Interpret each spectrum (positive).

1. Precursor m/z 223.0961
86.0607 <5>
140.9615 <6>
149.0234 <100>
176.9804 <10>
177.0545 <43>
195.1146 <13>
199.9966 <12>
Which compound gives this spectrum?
Assigned ions: 177.0545 C10H9O3+, 149.0234 C8H5O3+. [M+H]+ of C12H14O4: Diethyl phthalate, CCOC(=O)c1ccccc1C(=O)OCC, or an isomer much like it. Class: Benzene and substituted derivatives. Retention 734 s.
Possible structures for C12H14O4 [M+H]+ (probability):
  Diethyl phthalate, CCOC(=O)c1ccccc1C(=O)OCC 0.48
  something else 0.52

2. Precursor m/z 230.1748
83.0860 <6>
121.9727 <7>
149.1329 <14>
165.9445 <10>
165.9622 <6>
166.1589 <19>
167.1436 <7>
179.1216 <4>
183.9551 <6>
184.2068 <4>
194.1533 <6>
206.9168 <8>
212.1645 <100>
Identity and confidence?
Assigned ions: 212.1645 C12H22NO2+, 166.1589 C11H20N+, 149.1329 C11H17+. C12H24NO3+; most likely C12H23NO3 as [M+H]+. No structure assigned. Class: Fatty Acyls. Retention 627 s.
Possible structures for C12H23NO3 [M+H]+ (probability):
  12-amino-12-oxododecanoic acid, NC(=O)CCCCCCCCCCC(=O)O (in silico) 0.21
  something else 0.79

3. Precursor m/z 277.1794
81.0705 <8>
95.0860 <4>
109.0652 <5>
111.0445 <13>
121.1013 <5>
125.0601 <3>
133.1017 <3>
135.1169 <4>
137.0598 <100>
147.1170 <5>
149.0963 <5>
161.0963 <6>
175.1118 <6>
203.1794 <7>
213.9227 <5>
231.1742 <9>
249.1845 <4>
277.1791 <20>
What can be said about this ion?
Assigned ions: 231.1742 C16H23O+, 137.0598 C8H9O2+, 111.0445 C6H7O2+. Ion formula C17H25O3+; adduct and structure open. Retention 727 s.

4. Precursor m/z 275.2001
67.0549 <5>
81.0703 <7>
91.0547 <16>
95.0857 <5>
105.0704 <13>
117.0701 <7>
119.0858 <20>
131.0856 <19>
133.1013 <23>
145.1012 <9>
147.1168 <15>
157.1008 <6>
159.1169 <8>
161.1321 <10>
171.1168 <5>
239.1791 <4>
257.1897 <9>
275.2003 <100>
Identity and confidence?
Ion formula C18H27O2+; adduct and structure open. Class: Fatty Acyls. Retention 737 s.

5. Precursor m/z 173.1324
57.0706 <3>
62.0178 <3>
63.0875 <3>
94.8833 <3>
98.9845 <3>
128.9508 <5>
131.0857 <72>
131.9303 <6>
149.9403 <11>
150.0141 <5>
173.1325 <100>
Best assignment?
Ion formula C13H17+; adduct and structure open. Retention 876 s.

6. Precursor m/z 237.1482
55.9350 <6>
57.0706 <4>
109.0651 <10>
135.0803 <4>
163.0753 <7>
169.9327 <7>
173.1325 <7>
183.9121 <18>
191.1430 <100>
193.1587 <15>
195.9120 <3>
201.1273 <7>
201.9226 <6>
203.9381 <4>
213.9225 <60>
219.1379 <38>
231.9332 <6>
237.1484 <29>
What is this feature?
Main product ions: 219.1379 C14H19O2+, 193.1587 C13H21O+, 191.1430 C13H19O+. C14H21O3+; most likely C14H20O3 as [M+H]+. No structure assigned. Retention 718 s.

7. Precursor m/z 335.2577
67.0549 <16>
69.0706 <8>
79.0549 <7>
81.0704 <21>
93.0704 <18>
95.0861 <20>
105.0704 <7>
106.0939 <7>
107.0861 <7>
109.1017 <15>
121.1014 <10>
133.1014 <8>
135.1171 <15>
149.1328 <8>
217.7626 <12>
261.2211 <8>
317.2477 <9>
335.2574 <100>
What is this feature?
Peaks explained: 135.1171 C10H15+, 109.1017 C8H13+, 95.0861 C7H11+, 93.0704 C7H9+, 81.0704 C6H9+, 67.0549 C5H7+. Ion formula C21H35O3+; adduct and structure open. Retention 882 s.

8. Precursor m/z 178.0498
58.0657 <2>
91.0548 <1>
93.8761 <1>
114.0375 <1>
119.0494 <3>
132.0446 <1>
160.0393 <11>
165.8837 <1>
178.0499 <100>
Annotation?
Ion formula C9H8NO3+; adduct and structure open. Retention 533 s.

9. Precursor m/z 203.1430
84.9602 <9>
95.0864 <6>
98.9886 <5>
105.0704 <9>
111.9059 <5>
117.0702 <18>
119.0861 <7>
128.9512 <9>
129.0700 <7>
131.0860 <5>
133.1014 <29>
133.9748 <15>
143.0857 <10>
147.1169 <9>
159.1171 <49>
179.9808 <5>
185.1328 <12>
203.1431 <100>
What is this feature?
Assigned ions: 185.1328 C14H17+, 159.1171 C12H15+, 133.1014 C10H13+, 117.0702 C9H9+. Ion formula C14H19O+; adduct and structure open. Retention 683 s.

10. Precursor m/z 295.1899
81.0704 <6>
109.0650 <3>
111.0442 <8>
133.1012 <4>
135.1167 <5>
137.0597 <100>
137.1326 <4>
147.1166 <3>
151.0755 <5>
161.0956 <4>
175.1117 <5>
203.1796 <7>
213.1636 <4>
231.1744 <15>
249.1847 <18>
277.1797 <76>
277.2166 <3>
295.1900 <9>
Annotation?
C17H27O4+; most likely C17H26O4 as [M+H]+. No structure assigned. Retention 728 s.

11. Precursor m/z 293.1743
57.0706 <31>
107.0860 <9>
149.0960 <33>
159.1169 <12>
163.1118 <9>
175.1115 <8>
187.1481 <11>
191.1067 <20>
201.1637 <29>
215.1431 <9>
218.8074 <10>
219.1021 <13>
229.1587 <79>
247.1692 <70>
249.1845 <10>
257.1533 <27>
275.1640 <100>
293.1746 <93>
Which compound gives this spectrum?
Fragment formulas: 275.1640 C17H23O3+, 247.1692 C16H23O2+, 229.1587 C16H21O+. Ion formula C17H25O4+; adduct and structure open. Retention 871 s.

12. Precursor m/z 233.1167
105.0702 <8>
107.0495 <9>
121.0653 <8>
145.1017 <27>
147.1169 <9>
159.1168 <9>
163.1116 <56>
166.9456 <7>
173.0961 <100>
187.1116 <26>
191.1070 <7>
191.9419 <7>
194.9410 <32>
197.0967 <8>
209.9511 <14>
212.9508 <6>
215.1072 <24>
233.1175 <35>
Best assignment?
Fragment formulas: 173.0961 C12H13O+, 163.1116 C11H15O+. Ion formula C14H17O3+; adduct and structure open. Retention 541 s.

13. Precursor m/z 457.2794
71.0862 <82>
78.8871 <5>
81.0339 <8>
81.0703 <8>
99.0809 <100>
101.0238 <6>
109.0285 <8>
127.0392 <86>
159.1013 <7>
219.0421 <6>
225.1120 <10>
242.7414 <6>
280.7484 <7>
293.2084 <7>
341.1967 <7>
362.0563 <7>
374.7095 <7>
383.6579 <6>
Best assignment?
Assigned ions: 127.0392 C6H7O3+, 99.0809 C6H11O+. Ion formula C24H41O8+; adduct and structure open. Retention 804 s.

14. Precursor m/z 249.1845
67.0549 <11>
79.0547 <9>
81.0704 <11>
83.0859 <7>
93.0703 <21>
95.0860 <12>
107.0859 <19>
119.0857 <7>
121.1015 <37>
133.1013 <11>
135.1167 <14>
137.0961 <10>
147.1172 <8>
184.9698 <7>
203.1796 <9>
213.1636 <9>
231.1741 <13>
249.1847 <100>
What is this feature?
Peaks explained: 231.1741 C16H23O+, 135.1167 C10H15+, 121.1015 C9H13+, 107.0859 C8H11+, 95.0860 C7H11+, 93.0703 C7H9+. Ion formula C16H25O2+; adduct and structure open. Retention 670 s.

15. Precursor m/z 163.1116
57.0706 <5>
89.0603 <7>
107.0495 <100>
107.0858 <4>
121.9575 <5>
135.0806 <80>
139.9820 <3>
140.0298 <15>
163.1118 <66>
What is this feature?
Assigned ions: 135.0806 C9H11O+, 107.0495 C7H7O+, 57.0706 C4H9+. Ion formula C11H15O+; adduct and structure open. Retention 680 s.
Possible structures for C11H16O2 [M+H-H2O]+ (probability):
  1-(4-ethoxyphenyl)propan-1-ol, CCOc1ccc(C(O)CC)cc1 0.17
  something else 0.83

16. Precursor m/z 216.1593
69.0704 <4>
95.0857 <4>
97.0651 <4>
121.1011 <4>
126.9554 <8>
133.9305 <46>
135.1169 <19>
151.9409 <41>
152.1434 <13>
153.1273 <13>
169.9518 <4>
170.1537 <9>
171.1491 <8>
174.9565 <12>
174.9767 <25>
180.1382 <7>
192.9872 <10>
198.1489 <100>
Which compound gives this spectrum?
Peaks explained: 198.1489 C11H20NO2+, 135.1169 C10H15+. C11H22NO3+; most likely C11H21NO3 as [M+H]+. No structure assigned. Retention 585 s.
Possible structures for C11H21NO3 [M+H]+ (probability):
  11-amino-11-oxoundecanoic acid, NC(=O)CCCCCCCCCC(=O)O (in silico) 0.12
  something else 0.88

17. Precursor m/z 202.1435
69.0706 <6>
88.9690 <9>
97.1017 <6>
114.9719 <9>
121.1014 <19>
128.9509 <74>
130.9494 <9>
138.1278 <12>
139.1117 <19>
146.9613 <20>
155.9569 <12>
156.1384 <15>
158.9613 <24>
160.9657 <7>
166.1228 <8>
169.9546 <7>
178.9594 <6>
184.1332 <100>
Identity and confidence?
Main product ions: 184.1332 C10H18NO2+, 121.1014 C9H13+. C10H20NO3+; most likely C10H19NO3 as [M+H]+. No structure assigned. Retention 538 s.
Possible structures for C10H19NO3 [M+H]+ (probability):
  10-amino-10-oxodecanoic acid, NC(=O)CCCCCCCCC(=O)O 0.46
  something else 0.54

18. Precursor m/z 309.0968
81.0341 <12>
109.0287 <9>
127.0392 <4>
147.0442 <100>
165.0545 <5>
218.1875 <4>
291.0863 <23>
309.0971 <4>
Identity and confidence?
Main product ions: 291.0863 C15H15O6+, 147.0442 C9H7O2+, 109.0287 C6H5O2+, 81.0341 C5H5O+. Ion formula C15H17O7+; adduct and structure open. Class: Cinnamic acids and derivatives. Retention 606 s.

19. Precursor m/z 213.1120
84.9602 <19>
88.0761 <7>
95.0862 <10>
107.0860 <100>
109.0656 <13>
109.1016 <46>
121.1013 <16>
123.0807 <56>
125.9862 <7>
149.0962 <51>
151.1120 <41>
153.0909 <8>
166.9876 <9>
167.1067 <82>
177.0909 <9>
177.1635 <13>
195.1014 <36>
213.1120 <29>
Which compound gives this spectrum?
Fragments: 167.1067 C10H15O2+, 149.0962 C10H13O+, 123.0807 C8H11O+, 107.0860 C8H11+. C11H17O4+; most likely C11H16O4 as [M+H]+. No structure assigned. Retention 614 s.

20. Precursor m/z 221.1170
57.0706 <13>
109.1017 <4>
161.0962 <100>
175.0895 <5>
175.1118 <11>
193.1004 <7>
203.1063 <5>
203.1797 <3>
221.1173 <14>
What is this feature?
Fragments: 203.1063 C13H15O2+, 175.1118 C12H15O+, 161.0962 C11H13O+, 57.0706 C4H9+. Ion formula C13H17O3+; adduct and structure open. Retention 735 s.

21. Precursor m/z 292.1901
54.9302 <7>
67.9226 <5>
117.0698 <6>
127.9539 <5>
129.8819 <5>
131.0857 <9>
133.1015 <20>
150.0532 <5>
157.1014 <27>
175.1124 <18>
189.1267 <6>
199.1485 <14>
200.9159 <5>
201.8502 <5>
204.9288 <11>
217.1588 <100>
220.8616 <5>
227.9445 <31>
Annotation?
Peaks explained: 217.1588 C15H21O+, 157.1014 C12H13+, 133.1015 C10H13+. Ion formula C17H26NO3+; adduct and structure open. Retention 810 s.

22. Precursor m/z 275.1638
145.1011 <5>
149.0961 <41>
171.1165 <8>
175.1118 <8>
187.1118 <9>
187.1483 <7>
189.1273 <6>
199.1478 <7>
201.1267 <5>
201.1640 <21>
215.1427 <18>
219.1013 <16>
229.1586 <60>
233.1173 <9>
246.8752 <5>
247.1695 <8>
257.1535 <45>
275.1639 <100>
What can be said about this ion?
Peaks explained: 257.1535 C17H21O2+, 229.1586 C16H21O+. Ion formula C17H23O3+; adduct and structure open. Retention 871 s.

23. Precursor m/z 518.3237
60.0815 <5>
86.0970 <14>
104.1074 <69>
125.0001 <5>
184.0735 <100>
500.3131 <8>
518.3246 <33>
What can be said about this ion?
Fragment formulas: 184.0735 C5H15NO4P+, 104.1074 C5H14NO+, 86.0970 C5H12N+. Level 3: LPC 18:3 | C26H48NO7P | [M+H]+. The chain is known only by its carbons and double bonds. Retention 623 s.

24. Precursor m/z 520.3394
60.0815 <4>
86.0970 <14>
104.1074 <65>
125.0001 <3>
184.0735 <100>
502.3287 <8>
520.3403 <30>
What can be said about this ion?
Fragment formulas: 184.0735 C5H15NO4P+, 104.1074 C5H14NO+. LPC 18:2, C26H50NO7P, [M+H]+; lysophosphatidylcholine by its class-specific fragments. The chain is known only by its carbons and double bonds. Retention 854 s.

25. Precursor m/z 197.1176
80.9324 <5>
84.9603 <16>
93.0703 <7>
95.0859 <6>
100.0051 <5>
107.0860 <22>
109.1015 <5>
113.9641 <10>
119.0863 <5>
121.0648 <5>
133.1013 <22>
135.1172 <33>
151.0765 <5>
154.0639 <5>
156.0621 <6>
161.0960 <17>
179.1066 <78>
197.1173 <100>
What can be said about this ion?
Fragment formulas: 179.1066 C11H15O2+, 135.1172 C10H15+, 107.0860 C8H11+. Level 3: C11H16O3 | [M+H]+ | Loliolide or isomer | CC1(C)CC(O)CC2(C)OC(=O)C=C12. Retention 540 s.

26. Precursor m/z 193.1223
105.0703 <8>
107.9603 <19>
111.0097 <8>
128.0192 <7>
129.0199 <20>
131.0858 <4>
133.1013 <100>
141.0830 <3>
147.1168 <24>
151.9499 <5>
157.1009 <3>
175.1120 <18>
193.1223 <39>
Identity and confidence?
Ion formula C12H17O2+; adduct and structure open. Retention 536 s.

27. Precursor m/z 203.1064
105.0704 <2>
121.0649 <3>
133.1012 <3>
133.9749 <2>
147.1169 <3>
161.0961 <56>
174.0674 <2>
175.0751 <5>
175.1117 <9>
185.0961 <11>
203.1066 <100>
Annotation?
Fragments: 185.0961 C13H13O+, 175.1117 C12H15O+, 161.0961 C11H13O+. Ion formula C13H15O2+; adduct and structure open. Retention 734 s.

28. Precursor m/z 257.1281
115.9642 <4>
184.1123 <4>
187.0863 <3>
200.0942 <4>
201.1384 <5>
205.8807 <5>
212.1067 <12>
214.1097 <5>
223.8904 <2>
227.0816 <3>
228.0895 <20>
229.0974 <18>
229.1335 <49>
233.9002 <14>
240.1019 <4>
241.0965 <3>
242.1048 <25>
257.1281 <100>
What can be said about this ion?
Fragments: 240.1019 C15H14NO2+, 229.1335 C14H17N2O+, 229.0974 C13H13N2O2+, 212.1067 C14H14NO+, 201.1384 C13H17N2+, 184.1123 C13H14N+. Ion formula C15H17N2O2+; adduct and structure open. Retention 666 s.

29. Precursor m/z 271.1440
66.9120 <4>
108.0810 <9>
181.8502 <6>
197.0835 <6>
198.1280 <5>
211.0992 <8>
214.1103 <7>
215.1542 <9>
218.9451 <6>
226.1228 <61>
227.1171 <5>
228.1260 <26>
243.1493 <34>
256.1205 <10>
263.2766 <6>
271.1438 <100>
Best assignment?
Assigned ions: 243.1493 C15H19N2O+, 226.1228 C15H16NO+, 215.1542 C14H19N2+, 108.0810 C7H10N+. C16H19N2O2+; most likely C16H18N2O2 as [M+H]+. No structure assigned. Retention 765 s.

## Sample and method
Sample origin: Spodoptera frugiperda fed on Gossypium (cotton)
Mass spectrometer: Q Exactive
Preparation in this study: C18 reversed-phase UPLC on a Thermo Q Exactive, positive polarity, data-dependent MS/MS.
This injection: material: larval faeces; method: C18 reversed phase UPLC, positive mode, Q Exactive
Data set: Massive Cotton pos gutcontent faeces
